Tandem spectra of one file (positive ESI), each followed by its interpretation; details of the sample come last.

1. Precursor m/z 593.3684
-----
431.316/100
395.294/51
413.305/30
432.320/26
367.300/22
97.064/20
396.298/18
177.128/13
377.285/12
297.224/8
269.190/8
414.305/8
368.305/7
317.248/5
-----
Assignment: Likely formula C33H52O9 ([M+H]+, ion C33H53O9+). Class: Steroids and steroid derivatives. Retention 345 s.

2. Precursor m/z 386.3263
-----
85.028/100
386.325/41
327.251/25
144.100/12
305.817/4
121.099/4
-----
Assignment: Main product ions: 327.251 C19H35O4+, 85.028 C4H5O2+. Lipid: CAR 15:0 (C22H43NO4, [M+H]+). The spectrum gives chain length, not branching or attachment site. Retention 375 s.

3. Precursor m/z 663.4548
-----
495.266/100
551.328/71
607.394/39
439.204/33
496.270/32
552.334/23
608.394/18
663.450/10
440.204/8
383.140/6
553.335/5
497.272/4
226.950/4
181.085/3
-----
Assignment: Neutral formula C42H63O4P ([M+H]+); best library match Tris(2,4-di-tert-butylphenyl)phosphate, SMILES CC(C)(C)c1ccc(OP(=O)(Oc2ccc(C(C)(C)C)cc2C(C)(C)C)Oc2ccc(C(C)(C)C)cc2C(C)(C)C)c(C(C)(C)C)c1. Stereochemistry is not determined. Belongs to Organic acids and derivatives / Organic phosphoric acids and derivatives. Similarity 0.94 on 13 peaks. Retention 679 s.

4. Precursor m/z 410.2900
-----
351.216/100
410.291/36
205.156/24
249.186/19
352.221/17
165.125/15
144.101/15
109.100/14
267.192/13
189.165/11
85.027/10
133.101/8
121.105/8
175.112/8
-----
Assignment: Likely formula C23H39NO5 ([M+H]+, ion C23H40NO5+). Class: Fatty Acyls. Retention 341 s.
Structure candidates, most likely first: 15% CCCCCc1oc(CCCCC(=O)OC(CC(=O)O)C[N+](C)(C)C)c(C)c1C as [M+H]+; 4% CCCCCCc1ccc(CCCCCC(=O)OC(CC(=O)O)C[N+](C)(C)C)o1 as [M+H]+; 3% CCCCc1oc(CCCCCC(=O)OC(CC(=O)[O-])C[N+](C)(C)C)c(C)c1C as [M+H]+ (in silico); 3% CCCCCc1ccc(CCCCCCC(=O)OC(CC(=O)O)C[N+](C)(C)C)o1 as [M+H]+; 75% none of these

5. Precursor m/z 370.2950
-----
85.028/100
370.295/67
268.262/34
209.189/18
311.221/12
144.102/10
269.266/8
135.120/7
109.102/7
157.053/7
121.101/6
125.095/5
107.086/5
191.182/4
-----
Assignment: Fragment formulas: 311.221 C18H31O4+, 268.262 C17H34NO+, 209.189 C14H25O+, 85.028 C4H5O2+. [M+H]+ of CAR 14:1, C21H39NO4 (rule-based lipid annotation). Retention 351 s.

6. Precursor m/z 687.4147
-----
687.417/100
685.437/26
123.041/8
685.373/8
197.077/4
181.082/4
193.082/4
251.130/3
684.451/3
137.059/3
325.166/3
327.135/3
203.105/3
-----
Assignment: Unassigned. Retention 603 s.

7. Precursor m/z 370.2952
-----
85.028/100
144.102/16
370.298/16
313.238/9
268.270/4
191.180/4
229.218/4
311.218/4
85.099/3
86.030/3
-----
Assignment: Lipid: CAR 14:1 (C21H39NO4, [M+H]+). Double-bond position and branching are not determined. Retention 354 s.

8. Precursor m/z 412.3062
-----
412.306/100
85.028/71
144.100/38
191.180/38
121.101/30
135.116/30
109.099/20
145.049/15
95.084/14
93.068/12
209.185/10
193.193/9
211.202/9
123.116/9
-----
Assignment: Composition C23H42NO5+; not identified further. Retention 348 s.

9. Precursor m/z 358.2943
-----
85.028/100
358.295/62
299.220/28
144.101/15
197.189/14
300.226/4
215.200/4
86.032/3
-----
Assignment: Level 3: CAR 13:0 | C20H39NO4 | [M+H]+. Retention 347 s.

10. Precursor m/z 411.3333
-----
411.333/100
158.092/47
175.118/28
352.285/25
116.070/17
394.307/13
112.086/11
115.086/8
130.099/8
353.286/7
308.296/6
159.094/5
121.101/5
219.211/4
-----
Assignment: Peaks explained: 352.285 C21H38NO3+, 175.118 C6H15N4O2+, 158.092 C6H12N3O2+. Likely formula C22H42N4O3 ([M+H]+, ion C22H43N4O3+). Class: Carboxylic acids and derivatives. Retention 354 s.

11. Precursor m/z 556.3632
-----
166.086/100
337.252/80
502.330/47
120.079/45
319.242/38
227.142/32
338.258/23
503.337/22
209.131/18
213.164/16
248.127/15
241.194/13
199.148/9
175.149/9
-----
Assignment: Assigned ions: 502.330 C33H44NO3+, 337.252 C24H33O+, 319.242 C24H31+, 166.086 C9H12NO2+. Neutral formula C33H49NO6 ([M+H]+); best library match Phe-CA, SMILES CC(CCC(=O)NC(Cc1ccccc1)C(=O)O)C1CCC2C3C(O)CC4CC(O)CCC4(C)C3CC(O)C12C. Retention 339 s.

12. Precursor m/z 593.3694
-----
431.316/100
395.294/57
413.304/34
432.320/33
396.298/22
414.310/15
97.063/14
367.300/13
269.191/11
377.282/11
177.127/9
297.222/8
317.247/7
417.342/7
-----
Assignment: Likely formula C33H52O9 ([M+H]+, ion C33H53O9+). Class: Steroids and steroid derivatives. Retention 344 s.

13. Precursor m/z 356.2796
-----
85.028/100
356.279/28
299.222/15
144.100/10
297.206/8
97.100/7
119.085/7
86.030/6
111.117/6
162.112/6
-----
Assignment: [M+H]+ of CAR 13:1, C20H37NO4 (rule-based lipid annotation). Retention 341 s.

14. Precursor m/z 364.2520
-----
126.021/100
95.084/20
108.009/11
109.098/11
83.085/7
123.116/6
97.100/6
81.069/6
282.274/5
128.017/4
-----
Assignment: Fragments: 126.021 C2H8NO3S+, 123.116 C9H15+, 97.100 C7H13+, 95.084 C7H11+, 83.085 C6H11+, 81.069 C6H9+. Putatively Tau-C16:0 (C18H37NO4S, [M+H]+): CCCCCCCCCCCCCCCC(=O)NCCS(=O)(=O)O The spectrum does not place double bonds or branches. Class: Fatty Acyls. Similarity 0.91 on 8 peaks. Retention 397 s.

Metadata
Sample origin: Acinonyx jubatus
Acquired on: maXis
Preparation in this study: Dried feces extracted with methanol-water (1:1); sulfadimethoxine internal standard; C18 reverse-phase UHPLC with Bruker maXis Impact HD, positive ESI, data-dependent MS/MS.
Run details: method: C18 positive ESI maXis; health: healthy; material: feces
Data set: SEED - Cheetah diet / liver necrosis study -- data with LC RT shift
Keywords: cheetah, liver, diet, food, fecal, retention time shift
